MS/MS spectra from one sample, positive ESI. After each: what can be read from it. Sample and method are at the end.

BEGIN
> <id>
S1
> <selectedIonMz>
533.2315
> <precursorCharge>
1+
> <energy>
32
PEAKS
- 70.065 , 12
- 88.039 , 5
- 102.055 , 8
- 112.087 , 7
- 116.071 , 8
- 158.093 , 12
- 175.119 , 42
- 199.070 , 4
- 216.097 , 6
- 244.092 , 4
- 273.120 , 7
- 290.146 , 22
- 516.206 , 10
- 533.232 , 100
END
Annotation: Ion C19H33N8O10+, likely [M+H]+ of C19H32N8O10; structure open. Likely class: Polypeptides. (p = 1.00). Observed at 0.7 min.
Annotated peaks: m/z 533.232 precursor; m/z 516.206 C19H30N7O10+ loss of NH3; m/z 290.146 C10H20N5O5+; m/z 244.092 C9H14N3O5+; m/z 216.097 C8H14N3O4+; m/z 199.070 C6H9N5O3+•; m/z 175.119 C6H15N4O2+; m/z 158.093 C6H12N3O2+; m/z 116.071 C5H10NO2+; m/z 112.087 C5H10N3+; m/z 102.055 C4H8NO2+; m/z 88.039 C3H6NO2+; m/z 70.065 C4H8N+

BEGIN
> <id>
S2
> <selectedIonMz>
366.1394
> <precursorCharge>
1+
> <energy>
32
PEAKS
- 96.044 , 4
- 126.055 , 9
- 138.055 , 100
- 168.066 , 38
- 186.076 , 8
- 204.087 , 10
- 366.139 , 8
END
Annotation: Ion formula C14H24NO10+; adduct and structure open. (p = 1.00). Observed at 0.7 min.
Annotated peaks: m/z 366.139 precursor; m/z 204.087 C8H14NO5+; m/z 186.076 C8H12NO4+; m/z 168.066 C8H10NO3+; m/z 138.055 C7H8NO2+; m/z 126.055 C6H8NO2+; m/z 96.044 C5H6NO+

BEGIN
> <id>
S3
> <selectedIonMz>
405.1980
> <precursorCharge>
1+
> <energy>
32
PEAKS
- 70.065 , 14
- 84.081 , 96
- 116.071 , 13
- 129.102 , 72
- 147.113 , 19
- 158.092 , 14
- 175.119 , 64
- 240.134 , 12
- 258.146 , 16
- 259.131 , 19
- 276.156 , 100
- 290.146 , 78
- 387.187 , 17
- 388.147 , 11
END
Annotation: Ion C16H29N4O8+, likely [M+H]+ of C16H28N4O8; structure open. Likely class: Carboxylic acids and derivatives. (p = 0.98). Observed at 0.7 min.
Annotated peaks: m/z 387.187 C16H27N4O7+ loss of H2O; m/z 276.156 C11H22N3O5+; m/z 240.134 C11H18N3O3+; m/z 175.119 C6H15N4O2+; m/z 158.092 C6H12N3O2+; m/z 147.113 C6H15N2O2+; m/z 129.102 C6H13N2O+; m/z 116.071 C5H10NO2+; m/z 84.081 C5H10N+; m/z 70.065 C4H8N+

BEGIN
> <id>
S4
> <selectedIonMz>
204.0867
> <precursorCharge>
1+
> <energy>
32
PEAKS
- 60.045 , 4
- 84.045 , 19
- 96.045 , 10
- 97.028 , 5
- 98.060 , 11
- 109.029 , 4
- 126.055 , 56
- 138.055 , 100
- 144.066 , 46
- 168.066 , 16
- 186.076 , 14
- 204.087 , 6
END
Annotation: Ion formula C8H14NO5+; adduct and structure open. Likely class: Organooxygen compounds. (p = 1.00). Observed at 0.7 min.
Annotated peaks: m/z 204.087 precursor; m/z 186.076 C8H12NO4+ loss of H2O; m/z 168.066 C8H10NO3+ loss of 2 H2O; m/z 144.066 C6H10NO3+ loss of C2H4O2; m/z 138.055 C7H8NO2+ loss of CH6O3; m/z 126.055 C6H8NO2+ loss of C2H6O3; m/z 109.029 C6H5O2+ loss of C2H9NO3; m/z 98.060 C5H8NO+; m/z 97.028 C5H5O2+; m/z 96.045 C5H6NO+; m/z 84.045 C4H6NO+; m/z 60.045 C2H6NO+

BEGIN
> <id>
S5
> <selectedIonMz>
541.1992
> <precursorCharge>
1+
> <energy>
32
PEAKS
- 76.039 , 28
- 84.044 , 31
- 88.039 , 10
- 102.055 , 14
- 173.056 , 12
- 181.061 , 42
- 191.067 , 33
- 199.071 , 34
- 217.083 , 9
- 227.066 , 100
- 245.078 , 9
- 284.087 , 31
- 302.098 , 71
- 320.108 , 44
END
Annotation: Ion C18H30N8NaO10+, likely [M+Na]+ of C18H30N8O10; structure open. Another ion of the same compound would help confirm this. (p = 0.91). Observed at 0.7 min.
Annotated peaks: m/z 227.066 C9H11N2O5+; m/z 191.067 C6H11N2O5+; m/z 181.061 C8H9N2O3+; m/z 173.056 C6H9N2O4+; m/z 102.055 C4H8NO2+; m/z 88.039 C3H6NO2+; m/z 84.044 C4H6NO+; m/z 76.039 C2H6NO2+

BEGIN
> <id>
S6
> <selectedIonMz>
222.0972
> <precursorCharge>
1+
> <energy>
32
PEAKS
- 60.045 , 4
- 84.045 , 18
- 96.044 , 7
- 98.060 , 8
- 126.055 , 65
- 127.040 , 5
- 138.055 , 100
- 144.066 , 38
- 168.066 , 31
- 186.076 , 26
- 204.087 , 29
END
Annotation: [M+H]+, C8H15NO6, CC(O)=NC1C(O)OC(CO)C(O)C1O, N-acetylglucosamine [level 2] Could also be N-Acetyl-D-Mannosamine (CC(O)=NC(C=O)C(O)C(O)C(O)CO). Observed at 0.8 min.
Annotated peaks: m/z 204.087 C8H14NO5+ loss of H2O; m/z 186.076 C8H12NO4+ loss of 2 H2O; m/z 168.066 C8H10NO3+ loss of 3 H2O; m/z 144.066 C6H10NO3+ loss of C2H6O3; m/z 138.055 C7H8NO2+ loss of CH8O4; m/z 127.040 C6H7O3+ loss of C2H9NO3; m/z 126.055 C6H8NO2+ loss of C2H8O4; m/z 98.060 C5H8NO+; m/z 96.044 C5H6NO+; m/z 84.045 C4H6NO+; m/z 60.045 C2H6NO+

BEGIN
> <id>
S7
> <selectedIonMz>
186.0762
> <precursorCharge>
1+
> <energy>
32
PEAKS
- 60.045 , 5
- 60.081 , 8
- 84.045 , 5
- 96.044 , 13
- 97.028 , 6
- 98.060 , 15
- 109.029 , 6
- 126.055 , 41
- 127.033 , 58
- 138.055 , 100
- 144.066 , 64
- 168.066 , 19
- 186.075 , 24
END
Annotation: Ion formula C8H12NO4+; adduct and structure open. Likely class: Organooxygen compounds. May be an in-source fragment. (p = 1.00). Observed at 0.8 min.
Annotated peaks: m/z 186.075 precursor; m/z 168.066 C8H10NO3+ loss of H2O; m/z 144.066 C6H10NO3+ loss of C2H2O; m/z 138.055 C7H8NO2+ loss of CH4O2; m/z 126.055 C6H8NO2+ loss of C2H4O2; m/z 109.029 C6H5O2+ loss of C2H7NO2; m/z 98.060 C5H8NO+ loss of C3H4O3; m/z 97.028 C5H5O2+ loss of C3H7NO2; m/z 96.044 C5H6NO+ loss of C3H6O3; m/z 84.045 C4H6NO+; m/z 60.045 C2H6NO+

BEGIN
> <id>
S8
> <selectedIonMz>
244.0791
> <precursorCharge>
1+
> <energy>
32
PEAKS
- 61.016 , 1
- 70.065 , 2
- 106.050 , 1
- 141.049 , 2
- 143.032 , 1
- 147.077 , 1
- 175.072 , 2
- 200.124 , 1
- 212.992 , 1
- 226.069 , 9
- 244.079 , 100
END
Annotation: Ion C8H15NNaO6+, likely [M+Na]+ of C8H15NO6; structure open. Likely class: Organooxygen compounds. (p = 0.93). Observed at 0.8 min.
Possible structures for C8H15NO6 [M+Na]+ (probability): N-Acetyl-D-Mannosamine, CC(=O)NC(C=O)C(O)C(O)C(O)CO 0.24; N-acetylglucosamine, CC(=O)NC1C(O)OC(CO)C(O)C1O 0.08; CN(C=O)C1C(O)OC(CO)C(O)C1O 0.04; other 0.64
Annotated peaks: m/z 244.079 precursor; m/z 226.069 C8H13NNaO5+ loss of H2O; m/z 143.032 C4H8NaO4+; m/z 106.050 C3H8NO3+; m/z 70.065 C4H8N+

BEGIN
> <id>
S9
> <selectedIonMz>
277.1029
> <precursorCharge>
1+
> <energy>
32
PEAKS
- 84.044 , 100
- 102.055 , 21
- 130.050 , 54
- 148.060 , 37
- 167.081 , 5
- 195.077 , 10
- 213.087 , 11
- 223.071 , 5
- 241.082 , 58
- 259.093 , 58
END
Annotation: Ion formula C10H17N2O7+; adduct and structure open. Likely class: Carboxylic acids and derivatives. (p = 1.00). Observed at 0.8 min.
Annotated peaks: m/z 259.093 C10H15N2O6+ loss of H2O; m/z 241.082 C10H13N2O5+ loss of 2 H2O; m/z 223.071 C10H11N2O4+ loss of 3 H2O; m/z 213.087 C9H13N2O4+ loss of CH2O2 + H2O; m/z 195.077 C9H11N2O3+ loss of CH6O4; m/z 167.081 C8H11N2O2+; m/z 148.060 C5H10NO4+; m/z 130.050 C5H8NO3+; m/z 102.055 C4H8NO2+; m/z 84.044 C4H6NO+

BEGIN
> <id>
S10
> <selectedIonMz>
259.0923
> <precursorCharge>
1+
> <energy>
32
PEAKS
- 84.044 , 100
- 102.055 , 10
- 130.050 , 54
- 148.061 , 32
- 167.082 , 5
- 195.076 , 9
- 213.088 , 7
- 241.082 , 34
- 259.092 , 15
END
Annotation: Ion formula C10H15N2O6+; adduct and structure open. Likely class: Carboxylic acids and derivatives. (p = 1.00). Observed at 0.8 min.
Annotated peaks: m/z 259.092 precursor; m/z 241.082 C10H13N2O5+ loss of H2O; m/z 213.088 C9H13N2O4+ loss of CH2O2; m/z 195.076 C9H11N2O3+ loss of CH2O2 + H2O; m/z 167.082 C8H11N2O2+ loss of C2H4O4; m/z 148.061 C5H10NO4+; m/z 130.050 C5H8NO3+; m/z 102.055 C4H8NO2+; m/z 84.044 C4H6NO+

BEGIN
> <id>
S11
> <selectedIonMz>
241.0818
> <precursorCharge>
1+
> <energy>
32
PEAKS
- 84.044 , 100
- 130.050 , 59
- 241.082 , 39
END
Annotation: Ion formula C10H13N2O5+; adduct and structure open. Likely class: Carboxylic acids and derivatives. (p = 0.99). Observed at 0.8 min.
Annotated peaks: m/z 241.082 precursor; m/z 130.050 C5H8NO3+; m/z 84.044 C4H6NO+

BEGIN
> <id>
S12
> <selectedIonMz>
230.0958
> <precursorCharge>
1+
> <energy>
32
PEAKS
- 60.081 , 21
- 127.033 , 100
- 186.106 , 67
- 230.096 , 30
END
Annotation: C9H15N3O2S, seen as [M+H]+. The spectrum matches Ergothioneine, C[N+](C)(C)C(Cc1c[nH]c(=S)[nH]1)C(=O)[O-] (MSI level 2). Observed at 0.8 min.
Annotated peaks: m/z 230.096 precursor; m/z 186.106 C8H16N3S+ loss of CO2; m/z 127.033 C5H7N2S+; m/z 60.081 C3H10N+ protonated trimethylamine

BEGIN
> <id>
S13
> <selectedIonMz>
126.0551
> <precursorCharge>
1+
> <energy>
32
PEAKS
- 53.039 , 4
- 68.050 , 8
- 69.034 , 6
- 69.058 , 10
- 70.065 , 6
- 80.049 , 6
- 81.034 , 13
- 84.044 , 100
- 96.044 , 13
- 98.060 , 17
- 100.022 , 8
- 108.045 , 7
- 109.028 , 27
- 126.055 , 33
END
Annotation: Ion formula C6H8NO2+; adduct and structure open. May be an in-source fragment. (p = 1.00) May be an in-source fragment of S7. Observed at 0.8 min.
Annotated peaks: m/z 126.055 precursor; m/z 109.028 C6H5O2+ loss of NH3; m/z 108.045 C6H6NO+ loss of H2O; m/z 98.060 C5H8NO+ loss of CO; m/z 96.044 C5H6NO+ loss of CH2O; m/z 84.044 C4H6NO+ loss of C2H2O; m/z 81.034 C5H5O+ loss of CH3NO; m/z 80.049 C5H6N+ loss of CH2O2; m/z 70.065 C4H8N+ loss of C2O2; m/z 69.034 C4H5O+ loss of C2H3NO; m/z 68.050 C4H6N+ loss of C2H2O2; m/z 53.039 C4H5+ loss of C2H3NO2

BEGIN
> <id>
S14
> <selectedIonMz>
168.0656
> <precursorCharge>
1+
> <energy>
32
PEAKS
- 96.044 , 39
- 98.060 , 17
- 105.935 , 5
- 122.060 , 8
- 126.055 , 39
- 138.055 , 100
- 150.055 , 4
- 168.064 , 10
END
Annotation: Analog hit: N-acetylglucosamine | CC(O)=NC1C(O)OC(CO)C(O)C1O | [M+H-2H2O]+ | delta -18.0106 | -H2O. 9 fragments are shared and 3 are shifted. That gives C8H10NO3+. The formula is firmer than the structure. Observed at 0.8 min.
Annotated peaks: m/z 168.064 precursor; m/z 150.055 C8H8NO2+ loss of H2O; m/z 138.055 C7H8NO2+ loss of CH2O; m/z 126.055 C6H8NO2+ loss of C2H2O; m/z 98.060 C5H8NO+ loss of C3H2O2; m/z 96.044 C5H6NO+ loss of C3H4O2

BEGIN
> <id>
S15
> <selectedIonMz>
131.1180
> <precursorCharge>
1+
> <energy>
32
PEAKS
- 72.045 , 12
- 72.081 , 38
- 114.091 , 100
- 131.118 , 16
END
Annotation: Ion formula C6H15N2O+; adduct and structure open. Likely class: Carboximidic acids and derivatives. May be an in-source fragment. (p = 1.00). Observed at 0.8 min.
Annotated peaks: m/z 131.118 precursor; m/z 114.091 C6H12NO+ loss of NH3; m/z 72.081 C4H10N+ loss of C2H5NO; m/z 72.045 C3H6NO+ loss of C3H9N

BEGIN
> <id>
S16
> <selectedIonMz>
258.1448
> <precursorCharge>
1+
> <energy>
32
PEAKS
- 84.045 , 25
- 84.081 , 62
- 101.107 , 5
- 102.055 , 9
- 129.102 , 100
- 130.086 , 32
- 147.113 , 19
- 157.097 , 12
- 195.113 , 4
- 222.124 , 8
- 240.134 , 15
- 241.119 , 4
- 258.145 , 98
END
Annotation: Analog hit: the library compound | NC(CCCCNC(=O)CCC(N)C(=O)O)C(=O)O | [M+H]+ | delta -18.0106 | -H2O. 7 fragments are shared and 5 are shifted. Ion formula C11H20N3O4+. Treat the relationship as a lead only. Observed at 0.8 min.
Annotated peaks: m/z 258.145 precursor; m/z 241.119 C11H17N2O4+ loss of NH3; m/z 240.134 C11H18N3O3+ loss of H2O; m/z 195.113 C10H15N2O2+ loss of CH5NO2; m/z 147.113 C6H15N2O2+; m/z 130.086 C6H12NO2+; m/z 129.102 C6H13N2O+; m/z 102.055 C4H8NO2+; m/z 101.107 C5H13N2+; m/z 84.081 C5H10N+; m/z 84.045 C4H6NO+

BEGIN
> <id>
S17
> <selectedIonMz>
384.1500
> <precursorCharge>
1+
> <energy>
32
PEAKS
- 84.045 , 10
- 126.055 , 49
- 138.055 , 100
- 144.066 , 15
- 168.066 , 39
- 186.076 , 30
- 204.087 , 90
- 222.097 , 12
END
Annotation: [M+H]+ of C14H25NO11: Gal.beta.1-4GlcNAc, CC(=O)NC1C(O)OC(CO)C(OC2OC(CO)C(O)C(O)C2O)C1O, or an isomer much like it. (p = 1.00). Observed at 0.8 min.
Possible structures for C14H25NO11 [M+H]+ (probability): Gal.beta.1-4GlcNAc, CC(=O)NC1C(O)OC(CO)C(OC2OC(CO)C(O)C(O)C2O)C1O 0.28; Glycan Lacto-N-biose, CC(=O)NC1C(O)OC(CO)C(O)C1OC1OC(CO)C(O)C(O)C1O 0.14; beta-Galp-(1->6)-GlcNAcp, CC(=O)NC1C(O)OC(COC2OC(CO)C(O)C(O)C2O)C(O)C1O 0.07; beta-GalpNAc-(1->2)-Galp, CC(=O)NC1C(OC2C(O)OC(CO)C(O)C2O)OC(CO)C(O)C1O 0.03; other 0.48
Annotated peaks: m/z 222.097 C8H16NO6+; m/z 204.087 C8H14NO5+; m/z 186.076 C8H12NO4+; m/z 168.066 C8H10NO3+; m/z 144.066 C6H10NO3+; m/z 138.055 C7H8NO2+; m/z 126.055 C6H8NO2+; m/z 84.045 C4H6NO+

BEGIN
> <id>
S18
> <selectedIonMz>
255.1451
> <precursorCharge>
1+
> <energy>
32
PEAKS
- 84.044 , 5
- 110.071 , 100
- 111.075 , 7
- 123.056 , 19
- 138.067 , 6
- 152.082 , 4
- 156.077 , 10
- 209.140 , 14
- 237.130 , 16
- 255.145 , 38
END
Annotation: Level 3: C11H18N4O3 | [M+H]+ | histidyl-dl-valine or isomer | CC(C)C(NC(=O)C(N)Cc1c[nH]cn1)C(=O)O. Observed at 0.8 min.
Annotated peaks: m/z 255.145 precursor; m/z 209.140 C10H17N4O+ loss of CH2O2; m/z 156.077 C6H10N3O2+ loss of C5H9NO; m/z 138.067 C6H8N3O+; m/z 110.071 C5H8N3+; m/z 84.044 C4H6NO+

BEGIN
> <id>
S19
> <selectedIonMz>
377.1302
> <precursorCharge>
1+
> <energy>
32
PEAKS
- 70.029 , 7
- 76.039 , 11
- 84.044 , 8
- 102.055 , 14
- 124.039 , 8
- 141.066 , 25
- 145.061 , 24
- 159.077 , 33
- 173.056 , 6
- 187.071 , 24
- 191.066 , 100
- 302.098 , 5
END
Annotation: Ion C13H21N4O9+, likely [M+H]+ of C13H20N4O9; structure open. (p = 1.00). Observed at 0.8 min.
Possible structures for C13H20N4O9 [M+H]+ (probability): NCC(=O)NC(CCC(=O)O)C(=O)NC(CC(=O)O)C(=O)NCC(=O)O (in silico) 0.11; other 0.89
Annotated peaks: m/z 302.098 C11H16N3O7+ loss of C2H5NO2; m/z 191.066 C6H11N2O5+; m/z 187.071 C7H11N2O4+; m/z 173.056 C6H9N2O4+; m/z 159.077 C6H11N2O3+; m/z 145.061 C5H9N2O3+; m/z 141.066 C6H9N2O2+; m/z 124.039 C6H6NO2+; m/z 102.055 C4H8NO2+; m/z 84.044 C4H6NO+; m/z 76.039 C2H6NO2+; m/z 70.029 C3H4NO+

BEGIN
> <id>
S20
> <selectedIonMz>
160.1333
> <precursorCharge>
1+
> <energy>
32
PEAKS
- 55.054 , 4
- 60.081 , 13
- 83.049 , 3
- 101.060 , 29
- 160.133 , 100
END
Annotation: Ion formula C8H18NO2+; adduct and structure open. (p = 1.00). Observed at 0.8 min.
Annotated peaks: m/z 160.133 precursor; m/z 101.060 C5H9O2+ loss of C3H9N; m/z 83.049 C5H7O+ loss of C3H11NO; m/z 60.081 C3H10N+; m/z 55.054 C4H7+

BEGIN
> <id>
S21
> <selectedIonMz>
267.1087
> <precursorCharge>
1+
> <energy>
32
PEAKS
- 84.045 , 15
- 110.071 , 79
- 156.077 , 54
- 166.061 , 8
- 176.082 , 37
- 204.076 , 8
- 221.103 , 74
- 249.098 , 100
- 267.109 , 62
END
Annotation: Ion formula C11H15N4O4+; adduct and structure open. Likely class: Carboxylic acids and derivatives. (p = 1.00). Observed at 0.8 min.
Annotated peaks: m/z 267.109 precursor; m/z 249.098 C11H13N4O3+ loss of H2O; m/z 221.103 C10H13N4O2+ loss of CH2O2; m/z 204.076 C10H10N3O2+ loss of CH5NO2; m/z 176.082 C9H10N3O+ loss of C2H5NO3; m/z 166.061 C7H8N3O2+; m/z 156.077 C6H10N3O2+; m/z 110.071 C5H8N3+; m/z 84.045 C4H6NO+

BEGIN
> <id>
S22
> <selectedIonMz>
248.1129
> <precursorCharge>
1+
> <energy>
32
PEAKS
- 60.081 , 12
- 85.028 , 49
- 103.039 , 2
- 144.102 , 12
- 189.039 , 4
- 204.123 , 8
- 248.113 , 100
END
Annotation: [M+H]+, C10H17NO6, C[N+](C)(C)CC(CC(=O)[O-])OC(=O)CC(=O)O, Malonylcarnitine [level 2]. (Lipids and lipid-like molecules > Fatty Acyls). Observed at 0.8 min.
Annotated peaks: m/z 248.113 precursor; m/z 204.123 C9H18NO4+ loss of CO2; m/z 144.102 C7H14NO2+; m/z 85.028 C4H5O2+ acylcarnitine marker; m/z 60.081 C3H10N+ protonated trimethylamine

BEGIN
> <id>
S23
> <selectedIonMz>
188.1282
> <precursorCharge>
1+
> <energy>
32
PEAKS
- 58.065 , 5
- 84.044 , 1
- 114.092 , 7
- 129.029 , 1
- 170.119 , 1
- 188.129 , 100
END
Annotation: Ion formula C9H18NO3+; adduct and structure open. (p = 0.99). Observed at 0.8 min.
Annotated peaks: m/z 188.129 precursor; m/z 114.092 C6H12NO+ loss of C3H6O2; m/z 84.044 C4H6NO+; m/z 58.065 C3H8N+

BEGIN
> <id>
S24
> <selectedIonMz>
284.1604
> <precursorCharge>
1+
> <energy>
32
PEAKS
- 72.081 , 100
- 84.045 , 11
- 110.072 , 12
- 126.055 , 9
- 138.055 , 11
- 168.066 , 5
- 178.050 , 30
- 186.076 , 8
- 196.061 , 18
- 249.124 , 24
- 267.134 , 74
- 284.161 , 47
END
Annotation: Ion formula C13H22N3O4+; adduct and structure open. (p = 0.91). Observed at 0.8 min.
Annotated peaks: m/z 284.161 precursor; m/z 267.134 C13H19N2O4+ loss of NH3; m/z 249.124 C13H17N2O3+ loss of H2O + NH3; m/z 196.061 C9H10NO4+ loss of C4H12N2; m/z 186.076 C8H12NO4+ loss of C5H10N2; m/z 168.066 C8H10NO3+; m/z 138.055 C7H8NO2+; m/z 126.055 C6H8NO2+; m/z 110.072 C5H8N3+; m/z 84.045 C4H6NO+; m/z 72.081 C4H10N+

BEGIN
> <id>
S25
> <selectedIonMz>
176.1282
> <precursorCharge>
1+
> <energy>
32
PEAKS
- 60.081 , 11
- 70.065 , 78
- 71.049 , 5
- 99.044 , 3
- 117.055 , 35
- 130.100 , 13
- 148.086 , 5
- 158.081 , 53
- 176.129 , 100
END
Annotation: Ion formula C8H18NO3+; adduct and structure open. (p = 0.99). Observed at 0.8 min.
Possible structures for C8H18NO3 [M]+ (probability): [(2R)-2-hydroxy-4-methoxy-4-oxobutyl]-trimethylazanium, COC(=O)CC(O)C[N+](C)(C)C 0.17; other 0.83
Annotated peaks: m/z 176.129 precursor; m/z 117.055 C5H9O3+ loss of C3H9N; m/z 99.044 C5H7O2+ loss of C3H11NO; m/z 71.049 C4H7O+; m/z 70.065 C4H8N+; m/z 60.081 C3H10N+

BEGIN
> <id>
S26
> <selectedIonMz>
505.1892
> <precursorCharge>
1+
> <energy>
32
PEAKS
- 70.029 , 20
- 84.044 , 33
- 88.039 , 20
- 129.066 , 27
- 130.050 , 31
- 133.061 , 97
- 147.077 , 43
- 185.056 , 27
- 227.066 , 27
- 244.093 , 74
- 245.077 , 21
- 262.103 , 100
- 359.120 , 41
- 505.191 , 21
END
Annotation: Ion C18H29N6O11+, likely [M+H]+ of C18H28N6O11; structure open. Likely class: Polypeptides. (p = 1.00). Observed at 0.8 min.
Annotated peaks: m/z 505.191 precursor; m/z 359.120 C13H19N4O8+; m/z 262.103 C9H16N3O6+; m/z 245.077 C9H13N2O6+; m/z 244.093 C9H14N3O5+; m/z 227.066 C9H11N2O5+; m/z 185.056 C7H9N2O4+; m/z 147.077 C5H11N2O3+; m/z 133.061 C4H9N2O3+; m/z 130.050 C5H8NO3+; m/z 129.066 C5H9N2O2+; m/z 88.039 C3H6NO2+; m/z 84.044 C4H6NO+; m/z 70.029 C3H4NO+

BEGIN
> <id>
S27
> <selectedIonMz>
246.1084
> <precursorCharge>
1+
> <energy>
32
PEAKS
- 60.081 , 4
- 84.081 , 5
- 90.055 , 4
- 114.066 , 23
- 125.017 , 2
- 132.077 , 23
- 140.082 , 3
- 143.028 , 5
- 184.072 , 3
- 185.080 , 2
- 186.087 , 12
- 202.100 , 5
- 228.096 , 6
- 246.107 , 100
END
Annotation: Ion formula C9H16N3O5+; adduct and structure open. (p = 0.97). Observed at 0.8 min.
Annotated peaks: m/z 246.107 precursor; m/z 186.087 C7H12N3O3+ loss of C2H4O2; m/z 184.072 C7H10N3O3+ loss of C2H6O2; m/z 140.082 C6H10N3O+; m/z 132.077 C4H10N3O2+; m/z 114.066 C4H8N3O+; m/z 90.055 C3H8NO2+; m/z 84.081 C5H10N+; m/z 60.081 C3H10N+

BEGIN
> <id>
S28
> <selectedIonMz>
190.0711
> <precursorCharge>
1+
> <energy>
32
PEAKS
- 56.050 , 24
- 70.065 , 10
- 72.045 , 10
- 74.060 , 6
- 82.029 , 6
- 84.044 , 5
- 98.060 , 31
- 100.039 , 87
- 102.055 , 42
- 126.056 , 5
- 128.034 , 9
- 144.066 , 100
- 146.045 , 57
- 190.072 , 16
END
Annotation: Ion C7H12NO5+, likely [M+H]+ of C7H11NO5; structure open. Likely class: Carboxylic acids and derivatives. (p = 0.91). Observed at 0.8 min.
Annotated peaks: m/z 190.072 precursor; m/z 146.045 C5H8NO4+ loss of C2H4O; m/z 144.066 C6H10NO3+ loss of CH2O2; m/z 128.034 C5H6NO3+ loss of C2H6O2; m/z 126.056 C6H8NO2+ loss of CH2O2 + H2O; m/z 102.055 C4H8NO2+ loss of C3H4O3; m/z 100.039 C4H6NO2+ loss of C3H6O3; m/z 98.060 C5H8NO+ loss of C2H4O4; m/z 84.044 C4H6NO+; m/z 82.029 C4H4NO+; m/z 74.060 C3H8NO+; m/z 72.045 C3H6NO+; m/z 70.065 C4H8N+; m/z 56.050 C3H6N+

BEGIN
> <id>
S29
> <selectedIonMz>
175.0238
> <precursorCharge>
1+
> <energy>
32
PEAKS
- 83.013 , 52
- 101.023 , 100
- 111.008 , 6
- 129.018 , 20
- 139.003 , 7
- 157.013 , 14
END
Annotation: Ion formula C6H7O6+; adduct and structure open. May be an in-source fragment. (p = 1.00). Observed at 0.8 min.
Annotated peaks: m/z 157.013 C6H5O5+ loss of H2O; m/z 129.018 C5H5O4+ loss of CH2O2; m/z 111.008 C5H3O3+ loss of CH2O2 + H2O; m/z 101.023 C4H5O3+ loss of C2H2O3; m/z 83.013 C4H3O2+ loss of C2H4O4

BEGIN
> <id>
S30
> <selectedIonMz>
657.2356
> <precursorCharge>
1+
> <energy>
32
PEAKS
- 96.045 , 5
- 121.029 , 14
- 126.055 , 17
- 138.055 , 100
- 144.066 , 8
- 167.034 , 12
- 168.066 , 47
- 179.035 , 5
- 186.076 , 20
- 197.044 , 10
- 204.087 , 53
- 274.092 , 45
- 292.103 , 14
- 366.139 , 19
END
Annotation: [M+H-H2O]+ of C25H42N2O19: 3'-SLN, CC(=O)NC1C(O)OC(CO)C(OC2OC(CO)C(O)C(OC3(C(=O)O)CC(O)C(NC(C)=O)C(C(O)C(O)CO)O3)C2O)C1O, or an isomer much like it. Likely class: Organooxygen compounds. (p = 1.00). Observed at 0.8 min.
Possible structures for C25H42N2O19 [M+H-H2O]+ (probability): Adgggg, CC(=O)NC1C(O)CC(OC2C(O)C(CO)OC(OC3C(O)C(CO)OC(O)C3NC(C)=O)C2O)(C(=O)O)OC1C(O)C(O)CO 0.10; beta-Galp-(1->3)-[beta-Neup5Ac-(2->6)]-GalpNAc, CC(=O)NC1C(O)CC(OCC2OC(O)C(NC(C)=O)C(OC3OC(CO)C(O)C(O)C3O)C2O)(C(=O)O)OC1C(O)C(O)CO 0.09; 3'-SLN, CC(=O)NC1C(O)OC(CO)C(OC2OC(CO)C(O)C(OC3(C(=O)O)CC(O)C(NC(C)=O)C(C(O)C(O)CO)O3)C2O)C1O 0.08; CC(=O)NC1C(O)OC(COC2(C(=O)O)CC(O)C(NC(C)=O)C(C(O)C(O)CO)O2)C(OC2OC(CO)C(O)C(O)C2O)C1O 0.07; other 0.66
Annotated peaks: m/z 366.139 C14H24NO10+; m/z 292.103 C11H18NO8+; m/z 274.092 C11H16NO7+; m/z 204.087 C8H14NO5+; m/z 197.044 C9H9O5+; m/z 186.076 C8H12NO4+; m/z 179.035 C9H7O4+; m/z 168.066 C8H10NO3+; m/z 167.034 C8H7O4+; m/z 144.066 C6H10NO3+; m/z 138.055 C7H8NO2+; m/z 126.055 C6H8NO2+; m/z 121.029 C7H5O2+; m/z 96.045 C5H6NO+

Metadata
Sample origin: Homo sapiens
Mass spectrometer: Thermo Q Exactive HF-X Orbitrap
Clinical group: normal semen quality
Material: seminal plasma
Birth outcome: Live birth
This injection: seminal quality: NSQ
Title: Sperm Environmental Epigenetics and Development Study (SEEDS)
